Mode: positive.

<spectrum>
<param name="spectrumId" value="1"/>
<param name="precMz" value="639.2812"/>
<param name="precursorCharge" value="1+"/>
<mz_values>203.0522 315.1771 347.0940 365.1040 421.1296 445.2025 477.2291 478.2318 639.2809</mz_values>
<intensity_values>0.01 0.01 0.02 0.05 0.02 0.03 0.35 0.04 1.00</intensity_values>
<label>"C6H12NaO6+" "C14H28NaO6+" "C12H20NaO10+" "C12H22NaO11+" "C15H26NaO12+" "C19H34NaO10+" "C20H38NaO11+" "" "C26H48NaO16+ (precursor)"</label>
</spectrum>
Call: Likely formula C26H48O16 ([M+Na]+, ion C26H48NaO16+). RT 3.5 min.

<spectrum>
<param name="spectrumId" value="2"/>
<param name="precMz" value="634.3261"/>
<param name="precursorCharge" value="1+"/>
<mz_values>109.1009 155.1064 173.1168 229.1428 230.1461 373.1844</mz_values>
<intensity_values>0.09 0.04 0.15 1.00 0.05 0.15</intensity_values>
<label>"C8H13+" "C9H15O2+" "C9H17O3+" "C12H21O4+" "" ""</label>
</spectrum>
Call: Likely formula C26H48O16 ([M+NH4]+, ion C26H52NO16+). Another ion of the same compound would help confirm this. RT 3.5 min.

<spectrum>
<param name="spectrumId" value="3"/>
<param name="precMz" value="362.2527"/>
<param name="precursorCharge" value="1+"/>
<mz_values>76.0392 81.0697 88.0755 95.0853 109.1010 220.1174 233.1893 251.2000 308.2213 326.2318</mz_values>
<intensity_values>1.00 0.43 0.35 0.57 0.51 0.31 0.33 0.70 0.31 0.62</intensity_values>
<label>"C2H6NO2+" "C6H9+" "C4H10NO+" "C7H11+" "C8H13+" "C9H18NO5+" "C16H25O+" "C16H27O2+" "C18H30NO3+ (loss of 3 H2O)" "C18H32NO4+ (loss of 2 H2O)"</label>
</spectrum>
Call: Likely formula C18H35NO6 ([M+H]+, ion C18H36NO6+). Class: Carboxylic acids and derivatives. RT 3.7 min.
Structure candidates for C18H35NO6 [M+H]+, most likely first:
  O=C(O)CNC(=O)CCCCCCCC(O)C(O)CCCCCCO (in silico): 0.16
  other: 0.84

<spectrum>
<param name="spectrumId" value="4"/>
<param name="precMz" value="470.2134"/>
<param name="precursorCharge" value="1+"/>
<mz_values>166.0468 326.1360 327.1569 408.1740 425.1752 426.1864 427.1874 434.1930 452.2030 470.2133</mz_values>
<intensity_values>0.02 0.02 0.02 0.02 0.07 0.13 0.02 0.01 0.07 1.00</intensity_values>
<label>"C6H9NNaO3+" "C17H21NNaO4+" "C18H24NaO4+" "" "" "C22H29NNaO6+ (loss of C2H4O)" "" "" "C24H31NNaO6+ (loss of H2O)" "C24H33NNaO7+ (precursor)"</label>
</spectrum>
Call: Likely formula C24H33NO7 ([M+Na]+, ion C24H33NNaO7+). RT 3.8 min.

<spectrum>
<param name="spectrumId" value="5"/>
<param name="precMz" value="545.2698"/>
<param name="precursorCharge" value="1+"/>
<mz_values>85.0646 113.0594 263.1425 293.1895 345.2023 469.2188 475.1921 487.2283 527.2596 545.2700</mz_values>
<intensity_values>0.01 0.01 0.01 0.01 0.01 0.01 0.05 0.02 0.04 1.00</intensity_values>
<label>"C5H9O+" "C6H9O2+" "C19H19O+" "C21H25O+" "C19H30NaO4+" "C25H34NaO7+ (loss of C3H8O2)" "C23H32NaO9+ (loss of C5H10)" "C25H36NaO8+ (loss of C3H6O)" "C28H40NaO8+ (loss of H2O)" "C28H42NaO9+ (precursor)"</label>
</spectrum>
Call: Likely formula C28H42O9 ([M+Na]+, ion C28H42NaO9+). RT 4.5 min.

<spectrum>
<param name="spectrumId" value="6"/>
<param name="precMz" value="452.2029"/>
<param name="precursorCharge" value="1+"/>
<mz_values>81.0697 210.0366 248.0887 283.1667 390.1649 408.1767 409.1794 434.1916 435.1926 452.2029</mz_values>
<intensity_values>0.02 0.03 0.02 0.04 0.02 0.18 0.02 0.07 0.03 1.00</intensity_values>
<label>"C6H9+" "C7H9NNaO5+" "C11H15NNaO4+" "C17H24NaO2+" "" "C22H27NNaO5+ (loss of C2H4O)" "" "C24H29NNaO5+ (loss of H2O)" "" "C24H31NNaO6+ (precursor)"</label>
</spectrum>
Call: Likely formula C24H31NO6 ([M+Na]+, ion C24H31NNaO6+). RT 4.5 min.

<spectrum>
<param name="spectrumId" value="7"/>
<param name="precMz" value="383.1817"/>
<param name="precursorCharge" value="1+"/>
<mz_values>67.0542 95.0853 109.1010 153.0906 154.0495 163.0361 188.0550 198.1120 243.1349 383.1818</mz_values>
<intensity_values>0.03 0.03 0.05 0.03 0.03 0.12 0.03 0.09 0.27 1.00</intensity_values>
<label>"C5H7+" "C7H11+" "C8H13+" "C9H13O2+" "" "C7H8NaO3+" "" "" "C14H20NaO2+" "C21H28NaO5+ (precursor)"</label>
</spectrum>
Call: Likely formula C21H28O5 ([M+Na]+, ion C21H28NaO5+). RT 4.7 min.

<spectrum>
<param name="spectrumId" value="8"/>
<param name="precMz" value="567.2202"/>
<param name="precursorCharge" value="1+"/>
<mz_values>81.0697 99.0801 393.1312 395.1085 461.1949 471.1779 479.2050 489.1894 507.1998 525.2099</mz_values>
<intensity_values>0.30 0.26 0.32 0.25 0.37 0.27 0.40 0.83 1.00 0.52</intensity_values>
<label>"C6H9+" "C6H11O+" "C23H21O6+" "" "C28H29O6+" "C29H27O6+ (loss of C2H8O4)" "C28H31O7+ (loss of C3H4O3)" "C29H29O7+ (loss of C2H6O3)" "C29H31O8+ (loss of C2H4O2)" "C29H33O9+ (loss of C2H2O)"</label>
</spectrum>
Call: Ion formula C31H35O10+; adduct and structure open. RT 5.5 min.

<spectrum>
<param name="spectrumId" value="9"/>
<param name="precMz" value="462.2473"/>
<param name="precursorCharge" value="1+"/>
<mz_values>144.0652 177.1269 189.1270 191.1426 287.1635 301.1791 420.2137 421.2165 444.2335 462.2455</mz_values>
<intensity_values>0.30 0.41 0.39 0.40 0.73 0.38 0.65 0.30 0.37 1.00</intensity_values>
<label>"C6H10NO3+" "C12H17O+" "C13H17O+" "C13H19O+" "C18H23O3+" "C19H25O3+" "C23H32O7+•" "" "" "C25H36NO7+ (precursor)"</label>
</spectrum>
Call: Ion C25H36NO7+; neutral C25H35NO7, RDBE 9; structure open. RT 5.6 min.

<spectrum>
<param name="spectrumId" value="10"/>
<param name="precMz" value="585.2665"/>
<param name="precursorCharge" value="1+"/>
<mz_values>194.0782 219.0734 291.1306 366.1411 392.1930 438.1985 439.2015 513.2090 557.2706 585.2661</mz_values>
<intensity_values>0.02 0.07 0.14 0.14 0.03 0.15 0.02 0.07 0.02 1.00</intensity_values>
<label>"C8H13NNaO3+" "C9H12N2NaO3+" "C13H20N2NaO4+" "C18H21N3NaO4+" "C21H27N3NaO3+" "C22H29N3NaO5+" "" "C27H30N4NaO5+ (loss of C4H8O)" "C30H38N4NaO5+ (loss of CO)" "C31H38N4NaO6+ (precursor)"</label>
</spectrum>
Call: Likely formula C31H38N4O6 ([M+Na]+, ion C31H38N4NaO6+). RT 5.7 min.

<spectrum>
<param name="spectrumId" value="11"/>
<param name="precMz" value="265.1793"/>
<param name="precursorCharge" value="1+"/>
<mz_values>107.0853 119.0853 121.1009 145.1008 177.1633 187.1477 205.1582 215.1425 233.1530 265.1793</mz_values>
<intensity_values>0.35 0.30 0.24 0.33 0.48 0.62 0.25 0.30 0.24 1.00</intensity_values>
<label>"C8H11+" "C9H11+" "C9H13+" "C11H13+" "C13H21+ (loss of C3H4O3)" "C14H19+ (loss of C2H6O3)" "C14H21O+ (loss of C2H4O2)" "C15H19O+ (loss of CH6O2)" "C15H21O2+ (loss of CH4O)" "C16H25O3+ (precursor)"</label>
</spectrum>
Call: Level 3: related to the [M+H-2H2O]+ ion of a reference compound, COC(=O)C1=CC(O)C23OOC1CC2(C)CCC3C(C)C, with +H4 (+4.0313 Da). That gives C16H25O3+. The scaffold is a hypothesis. RT 6.6 min.

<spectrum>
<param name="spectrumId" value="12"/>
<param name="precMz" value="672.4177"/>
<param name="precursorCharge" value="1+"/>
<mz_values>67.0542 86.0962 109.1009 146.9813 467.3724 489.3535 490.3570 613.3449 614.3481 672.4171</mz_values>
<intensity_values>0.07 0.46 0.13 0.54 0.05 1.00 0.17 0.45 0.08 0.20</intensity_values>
<label>"C5H7+" "C5H12N+" "C8H13+" "C2H5NaO4P+" "C28H51O5+" "C28H50NaO5+" "" "C30H55NaO9P+ (loss of C3H9N)" "" "C33H64NNaO9P+ (precursor)"</label>
</spectrum>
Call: Lipid PC 25:1;O (C33H64NO9P, [M+Na]+); chains and positions are not fixed. RT 7.5 min.

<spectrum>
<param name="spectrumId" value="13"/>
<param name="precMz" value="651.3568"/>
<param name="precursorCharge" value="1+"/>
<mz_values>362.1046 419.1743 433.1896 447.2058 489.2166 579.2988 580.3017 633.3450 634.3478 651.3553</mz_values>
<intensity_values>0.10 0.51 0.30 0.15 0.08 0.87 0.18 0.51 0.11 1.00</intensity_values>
<label>"" "C15H31O13+" "C16H33O13+" "C17H35O13+" "C19H37O14+" "C27H47O13+ (loss of C4H8O)" "" "C31H53O13+ (loss of H2O)" "" "C31H55O14+ (precursor)"</label>
</spectrum>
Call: Level 4: C31H55O14+. RT 8.3 min.

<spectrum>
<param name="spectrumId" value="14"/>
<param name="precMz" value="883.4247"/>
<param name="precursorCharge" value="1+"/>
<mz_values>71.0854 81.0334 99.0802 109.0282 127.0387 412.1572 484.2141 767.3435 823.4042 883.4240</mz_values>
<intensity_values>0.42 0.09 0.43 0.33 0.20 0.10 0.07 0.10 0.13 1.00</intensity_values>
<label>"C5H11+" "C5H5O+" "C6H11O+" "C6H5O2+" "C6H7O3+" "" "" "C36H56NaO16+" "C40H64NaO16+ (loss of C2H4O2)" "C42H68NaO18+ (precursor)"</label>
</spectrum>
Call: Likely formula C42H68O18 ([M+Na]+, ion C42H68NaO18+). RT 8.6 min.

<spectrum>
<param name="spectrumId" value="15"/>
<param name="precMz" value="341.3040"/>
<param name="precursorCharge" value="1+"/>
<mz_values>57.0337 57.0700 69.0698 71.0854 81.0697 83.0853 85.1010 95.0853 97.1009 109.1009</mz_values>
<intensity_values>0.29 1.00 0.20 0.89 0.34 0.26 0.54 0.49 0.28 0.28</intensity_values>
<label>"C3H5O+" "C4H9+" "C5H9+" "C5H11+" "C6H9+" "C6H11+" "C6H13+" "C7H11+" "C7H13+" "C8H13+"</label>
</spectrum>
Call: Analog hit: MG 14:0 | [M+H-H2O]+ | delta +56.0626 | +C4H8. Ion formula C21H41O3+. Probably C4H8 more (longer chain); the site is not known. RT 8.6 min.

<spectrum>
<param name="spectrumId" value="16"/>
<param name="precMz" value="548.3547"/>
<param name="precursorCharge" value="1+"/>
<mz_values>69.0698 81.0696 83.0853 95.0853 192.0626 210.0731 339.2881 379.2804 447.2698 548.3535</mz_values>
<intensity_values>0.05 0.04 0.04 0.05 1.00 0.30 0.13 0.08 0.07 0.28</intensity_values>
<label>"C5H9+" "C6H9+" "C6H11+" "C7H11+" "C8H11NNaO3+" "C8H13NNaO4+" "C21H39O3+" "C21H40NaO4+" "C24H40NaO6+" "C29H51NNaO7+ (precursor)"</label>
</spectrum>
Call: Likely formula C29H51NO7 ([M+Na]+, ion C29H51NNaO7+). RT 8.7 min.

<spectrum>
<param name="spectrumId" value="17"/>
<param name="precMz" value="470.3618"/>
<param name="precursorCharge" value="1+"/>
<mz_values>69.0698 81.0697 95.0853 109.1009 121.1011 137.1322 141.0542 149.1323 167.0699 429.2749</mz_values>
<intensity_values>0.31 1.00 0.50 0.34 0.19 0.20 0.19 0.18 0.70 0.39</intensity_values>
<label>"C5H9+" "C6H9+" "C7H11+" "C8H13+" "C9H13+" "C10H17+" "C7H9O3+" "C11H17+" "C9H11O3+" ""</label>
</spectrum>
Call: Ion formula C30H48NO3+; adduct and structure open. Class: Prenol lipids. RT 9.2 min.

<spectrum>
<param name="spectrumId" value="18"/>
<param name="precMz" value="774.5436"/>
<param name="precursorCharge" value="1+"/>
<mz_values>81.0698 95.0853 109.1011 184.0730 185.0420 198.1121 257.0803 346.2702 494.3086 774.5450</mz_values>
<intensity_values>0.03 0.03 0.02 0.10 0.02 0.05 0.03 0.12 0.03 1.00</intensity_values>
<label>"C6H9+" "C7H11+" "C8H13+" "C5H15NO4P+" "" "C10H16NO3+" "C15H13O4+" "" "" "C45H77NO7P+ (precursor)"</label>
</spectrum>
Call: Precursor ion composition C45H77NO7P+; no structure assigned. RT 9.7 min.

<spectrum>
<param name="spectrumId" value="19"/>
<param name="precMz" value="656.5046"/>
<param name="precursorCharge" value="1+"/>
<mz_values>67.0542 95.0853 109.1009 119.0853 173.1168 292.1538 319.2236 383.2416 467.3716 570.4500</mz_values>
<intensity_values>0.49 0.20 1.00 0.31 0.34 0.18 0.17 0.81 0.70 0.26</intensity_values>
<label>"C5H7+" "C7H11+" "C8H13+" "C9H11+" "C9H17O3+" "C16H22NO4+" "" "C21H35O6+" "C28H51O5+" "C36H60NO4+ (loss of CH10O4)"</label>
</spectrum>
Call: Ion formula C37H70NO8+; adduct and structure open. Class: Glycerolipids. RT 9.9 min.

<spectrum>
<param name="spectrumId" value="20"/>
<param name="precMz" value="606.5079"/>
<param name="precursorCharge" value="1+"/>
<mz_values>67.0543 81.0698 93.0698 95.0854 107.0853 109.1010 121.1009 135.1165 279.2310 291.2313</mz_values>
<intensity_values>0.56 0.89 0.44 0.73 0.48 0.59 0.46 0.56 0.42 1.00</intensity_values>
<label>"C5H7+" "C6H9+" "C7H9+" "C7H11+" "C8H11+" "C8H13+" "C9H13+" "C10H15+" "C18H31O2+" "C19H31O2+"</label>
</spectrum>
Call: Tentative composition C37H68NO5+. RT 10.1 min.

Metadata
Sample origin: Alternaria
MS platform: Q Exactive
Extract: ethyl acetate
Time: 3 weeks
Method: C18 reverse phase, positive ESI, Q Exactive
Material: fungal culture extract
Project: Chemical and Genetic Fungal Diversity
Keywords: LCMS, ALTERNARIA
Accession: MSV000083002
